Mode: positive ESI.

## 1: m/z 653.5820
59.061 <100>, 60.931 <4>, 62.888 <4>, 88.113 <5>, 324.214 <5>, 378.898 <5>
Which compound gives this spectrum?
Composition C39H77N2O5+; not identified further. Another ion of the same compound would help confirm this.
Peaks:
  324.214 = C18H30NO4+
  88.113 = C5H14N+
  59.061 = C2H7N2+

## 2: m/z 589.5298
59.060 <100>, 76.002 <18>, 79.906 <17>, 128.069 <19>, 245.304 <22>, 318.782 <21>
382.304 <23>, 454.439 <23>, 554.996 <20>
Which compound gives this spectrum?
Composition C37H69N2O3+; not identified further. Another ion of the same compound would help confirm this.
Peaks:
  454.439 = C32H56N+ (C5H13NO3 lost)
  76.002 = CH2NO3+
  59.060 = C2H7N2+

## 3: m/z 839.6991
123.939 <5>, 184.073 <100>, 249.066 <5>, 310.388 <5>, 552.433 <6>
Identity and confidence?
sphingomyelin; SM 44:3;O2; C49H95N2O6P; [M+H]+.
Peaks:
  184.073 = C5H15NO4P+

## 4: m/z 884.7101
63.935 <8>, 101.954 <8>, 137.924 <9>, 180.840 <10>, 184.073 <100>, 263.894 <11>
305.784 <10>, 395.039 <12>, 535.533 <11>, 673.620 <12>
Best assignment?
Tentative composition C51H99NO8P+. Likely class: Glycerophospholipids.
Peaks:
  184.073 = C5H15NO4P+

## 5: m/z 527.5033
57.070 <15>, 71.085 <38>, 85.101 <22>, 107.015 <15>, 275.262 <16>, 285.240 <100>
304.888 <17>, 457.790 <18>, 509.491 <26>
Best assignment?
Composition C33H67O4+; not identified further.
Peaks:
  509.491 = C33H65O3+ (H2O lost)
  285.240 = C17H33O3+
  85.101 = C6H13+
  71.085 = C5H11+
  57.070 = C4H9+

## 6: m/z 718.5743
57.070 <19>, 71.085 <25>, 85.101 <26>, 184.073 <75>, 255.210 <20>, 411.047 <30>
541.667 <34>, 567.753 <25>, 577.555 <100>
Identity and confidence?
Composition C40H81NO7P+; not identified further.
Peaks:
  577.555 = C38H73O3+ (C2H8NO4P lost)
  255.210 = C19H27+
  184.073 = C5H15NO4P+
  85.101 = C6H13+
  71.085 = C5H11+
  57.070 = C4H9+

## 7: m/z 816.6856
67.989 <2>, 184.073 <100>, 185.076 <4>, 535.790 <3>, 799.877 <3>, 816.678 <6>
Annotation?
ether phosphatidylcholine; PC O-39:1; C47H94NO7P; [M+H]+.
Peaks:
  816.678 = precursor
  184.073 = C5H15NO4P+

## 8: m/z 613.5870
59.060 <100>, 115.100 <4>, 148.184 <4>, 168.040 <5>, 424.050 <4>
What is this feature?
Composition C37H77N2O4+; not identified further. Another ion of the same compound would help confirm this.
Peaks:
  59.060 = C2H7N2+

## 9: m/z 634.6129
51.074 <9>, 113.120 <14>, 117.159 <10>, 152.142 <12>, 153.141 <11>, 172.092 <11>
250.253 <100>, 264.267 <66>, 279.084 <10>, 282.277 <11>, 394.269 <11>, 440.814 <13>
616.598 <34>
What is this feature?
Lipid: Cer 41:2;O2 (C41H79NO3, [M+H]+).
Peaks:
  616.598 = C41H78NO2+ (H2O lost)
  282.277 = C18H36NO+
  264.267 = C18H34N+
  250.253 = C17H32N+
  152.142 = C10H18N+

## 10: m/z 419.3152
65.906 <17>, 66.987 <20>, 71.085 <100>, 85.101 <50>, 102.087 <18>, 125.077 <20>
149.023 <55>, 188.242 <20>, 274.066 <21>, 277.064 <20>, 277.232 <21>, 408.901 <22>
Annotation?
Likely formula C26H42O4 ([M+H]+, ion C26H43O4+).
Peaks:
  149.023 = C8H5O3+
  85.101 = C6H13+
  71.085 = C5H11+
Structure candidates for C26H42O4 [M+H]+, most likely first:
  0.33 Maxacalcitol, C=C1C(=CC=C2CCCC3(C)C2CCC3C(C)OCCC(C)(C)O)CC(O)CC1O
  0.12 Diisononyl phthalate, CC(C)CCCCCCOC(=O)c1ccccc1C(=O)OCCCCCCC(C)C
  0.06 Octyl decyl phthalate, CCCCCCCCCCOC(=O)c1ccccc1C(=O)OCCCCCCCC
  0.04 Bis(3,5,5-trimethylhexyl) phthalate, CC(CCOC(=O)c1ccccc1C(=O)OCCC(C)CC(C)(C)C)CC(C)(C)C
  0.45 something else

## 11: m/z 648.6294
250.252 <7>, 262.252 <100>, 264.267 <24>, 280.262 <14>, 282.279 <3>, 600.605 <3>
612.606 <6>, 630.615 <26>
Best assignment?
Likely formula C42H81NO3 ([M+H]+, ion C42H82NO3+).
Peaks:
  630.615 = C42H80NO2+ (H2O lost)
  612.606 = C42H78NO+ (2 H2O lost)
  280.262 = C18H34NO+
  264.267 = C18H34N+
  262.252 = C18H32N+
  250.252 = C17H32N+

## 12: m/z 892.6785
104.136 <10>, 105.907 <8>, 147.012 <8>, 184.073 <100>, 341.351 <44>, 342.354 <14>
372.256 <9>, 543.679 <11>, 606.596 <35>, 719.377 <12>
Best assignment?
Lipid: PC 44:5 (C52H94NO8P, [M+H]+).
Peaks:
  606.596 = C43H76N+
  184.073 = C5H15NO4P+

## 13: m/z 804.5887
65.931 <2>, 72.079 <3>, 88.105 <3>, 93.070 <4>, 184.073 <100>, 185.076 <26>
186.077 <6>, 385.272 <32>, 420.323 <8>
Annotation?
Composition C47H83NO7P+; not identified further.
Peaks:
  184.073 = C5H15NO4P+

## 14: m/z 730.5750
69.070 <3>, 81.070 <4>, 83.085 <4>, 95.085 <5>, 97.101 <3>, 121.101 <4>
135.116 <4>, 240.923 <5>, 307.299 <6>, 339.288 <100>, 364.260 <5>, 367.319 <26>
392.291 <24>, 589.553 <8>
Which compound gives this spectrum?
[M+H]+ of PE O-36:2, C41H80NO7P.
Peaks:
  589.553 = C39H73O3+ (C2H8NO4P lost)
  392.291 = C20H43NO4P+
  367.319 = C23H43O3+
  364.260 = C18H39NO4P+
  339.288 = C21H39O3+
  307.299 = C21H39O+
  121.101 = C9H13+
  95.085 = C7H11+
  83.085 = C6H11+
  81.070 = C6H9+

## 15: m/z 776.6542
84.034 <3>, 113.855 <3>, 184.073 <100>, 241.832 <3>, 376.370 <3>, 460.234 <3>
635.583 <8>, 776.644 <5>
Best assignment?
Level 3: PC O-36:0 | C44H90NO7P | [M+H]+. Only the total of carbons and double bonds is known.
Peaks:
  776.644 = precursor
  184.073 = C5H15NO4P+

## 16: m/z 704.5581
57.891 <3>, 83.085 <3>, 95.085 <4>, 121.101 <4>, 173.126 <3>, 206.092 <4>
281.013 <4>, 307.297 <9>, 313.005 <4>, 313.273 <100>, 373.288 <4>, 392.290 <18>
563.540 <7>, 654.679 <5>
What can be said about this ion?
[M+H]+ of PE O-34:1, C39H78NO7P.
Peaks:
  563.540 = C37H71O3+ (C2H8NO4P lost)
  392.290 = C20H43NO4P+
  313.273 = C19H37O3+
  307.297 = C21H39O+
  95.085 = C7H11+

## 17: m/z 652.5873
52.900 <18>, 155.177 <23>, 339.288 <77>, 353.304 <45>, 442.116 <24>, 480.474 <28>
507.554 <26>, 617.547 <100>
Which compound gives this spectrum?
Composition C40H78NO5+; not identified further.
Peaks:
  617.547 = C40H73O4+ (H2O + NH3 lost)
  480.474 = C31H62NO2+ (C9H16O3 lost)
  353.304 = C22H41O3+
  339.288 = C21H39O3+

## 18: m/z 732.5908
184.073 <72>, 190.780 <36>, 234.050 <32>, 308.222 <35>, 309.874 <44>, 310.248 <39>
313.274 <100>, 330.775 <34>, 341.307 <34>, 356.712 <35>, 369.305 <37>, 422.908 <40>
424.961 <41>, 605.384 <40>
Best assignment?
Level 3: PC O-33:1 | C41H82NO7P | [M+H]+.
Peaks:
  341.307 = C24H39N+•
  313.274 = C19H37O3+
  310.248 = C15H37NO3P+
  308.222 = C18H30NO3+
  184.073 = C5H15NO4P+

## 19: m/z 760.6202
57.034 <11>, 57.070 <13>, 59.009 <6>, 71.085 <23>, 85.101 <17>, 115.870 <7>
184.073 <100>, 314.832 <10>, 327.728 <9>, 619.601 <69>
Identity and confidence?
Composition C43H87NO7P+; not identified further. Likely class: Glycerophospholipids.
Peaks:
  619.601 = C41H79O3+ (C2H8NO4P lost)
  184.073 = C5H15NO4P+
  85.101 = C6H13+
  71.085 = C5H11+
  57.070 = C4H9+
  57.034 = C3H5O+

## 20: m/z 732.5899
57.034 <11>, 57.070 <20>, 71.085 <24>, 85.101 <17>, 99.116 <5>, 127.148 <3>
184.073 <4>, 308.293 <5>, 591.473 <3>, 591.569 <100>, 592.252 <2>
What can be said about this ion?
Composition C41H83NO7P+; not identified further.
Peaks:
  591.569 = C39H75O3+ (C2H8NO4P lost)
  308.293 = C20H38NO+
  184.073 = C5H15NO4P+
  99.116 = C7H15+
  85.101 = C6H13+
  71.085 = C5H11+
  57.070 = C4H9+
  57.034 = C3H5O+

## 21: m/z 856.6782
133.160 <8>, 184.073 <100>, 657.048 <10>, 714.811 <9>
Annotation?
Likely formula C49H94NO8P ([M+H]+, ion C49H95NO8P+).
Peaks:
  184.073 = C5H15NO4P+

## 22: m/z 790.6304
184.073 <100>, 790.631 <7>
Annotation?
Composition C44H89NO8P+; not identified further.
Peaks:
  790.631 = precursor
  184.073 = C5H15NO4P+

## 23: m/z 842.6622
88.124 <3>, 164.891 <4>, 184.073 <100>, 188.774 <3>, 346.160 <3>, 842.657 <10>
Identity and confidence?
Fragments are those of a phosphatidylcholine. Mass fits PC 40:2, C48H92NO8P, as [M+H]+.
Peaks:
  842.657 = precursor
  184.073 = C5H15NO4P+

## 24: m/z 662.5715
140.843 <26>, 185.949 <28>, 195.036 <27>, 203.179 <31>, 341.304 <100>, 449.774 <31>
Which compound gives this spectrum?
Composition C39H77NNaO5+; not identified further. Another ion of the same compound would help confirm this.
Peaks:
  341.304 = C21H41O3+
  203.179 = C15H23+

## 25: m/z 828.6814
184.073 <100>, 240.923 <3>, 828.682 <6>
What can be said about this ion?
Likely formula C48H94NO7P ([M+H]+, ion C48H95NO7P+).
Peaks:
  828.682 = precursor
  184.073 = C5H15NO4P+

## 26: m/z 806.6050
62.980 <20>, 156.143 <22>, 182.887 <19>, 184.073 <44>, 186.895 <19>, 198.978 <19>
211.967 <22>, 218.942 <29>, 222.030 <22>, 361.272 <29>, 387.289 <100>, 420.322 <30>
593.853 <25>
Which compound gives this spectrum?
Composition C47H85NO7P+; not identified further. Likely class: Glycerophospholipids.
Peaks:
  420.322 = C22H47NO4P+
  387.289 = C25H39O3+
  361.272 = C23H37O3+
  222.030 = C10H9NO3P+
  198.978 = C7H4O5P+
  184.073 = C5H15NO4P+

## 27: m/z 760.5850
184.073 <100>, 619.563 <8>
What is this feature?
Composition C42H83NO8P+; not identified further.
Peaks:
  619.563 = C40H75O4+ (C2H8NO4P lost)
  184.073 = C5H15NO4P+

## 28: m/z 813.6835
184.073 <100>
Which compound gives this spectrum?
[M+H]+ of SM 42:2;O2, C47H93N2O6P.
Peaks:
  184.073 = C5H15NO4P+

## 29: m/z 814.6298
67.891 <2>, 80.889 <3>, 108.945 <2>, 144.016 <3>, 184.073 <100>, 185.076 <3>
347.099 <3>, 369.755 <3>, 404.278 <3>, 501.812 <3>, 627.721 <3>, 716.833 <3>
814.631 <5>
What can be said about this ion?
Fragments are those of a phosphatidylcholine. Mass fits PC 38:2, C46H88NO8P, as [M+H]+.
Peaks:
  814.631 = precursor
  184.073 = C5H15NO4P+

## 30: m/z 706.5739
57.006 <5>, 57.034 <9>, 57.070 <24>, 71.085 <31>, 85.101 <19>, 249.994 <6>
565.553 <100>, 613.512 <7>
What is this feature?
Composition C39H81NO7P+; not identified further.
Peaks:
  565.553 = C37H73O3+ (C2H8NO4P lost)
  85.101 = C6H13+
  71.085 = C5H11+
  57.070 = C4H9+
  57.034 = C3H5O+

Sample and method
Organism or sample type: Homo sapiens
Acquired on: Thermo Q Exactive Orbitrap
Sample metadata: genotype: empty vector control; material: prostate cancer cells; extract: butanol-methanol 1:1; strain: CWR22res; condition: CWR22res_EV; chromatography: Reversed phase; Acquity CSH C18 (100 x 2.1mm, 1.7um)
Study: THEM6-mediated lipid remodelling sustains stress resistance in cancer (Part 3)
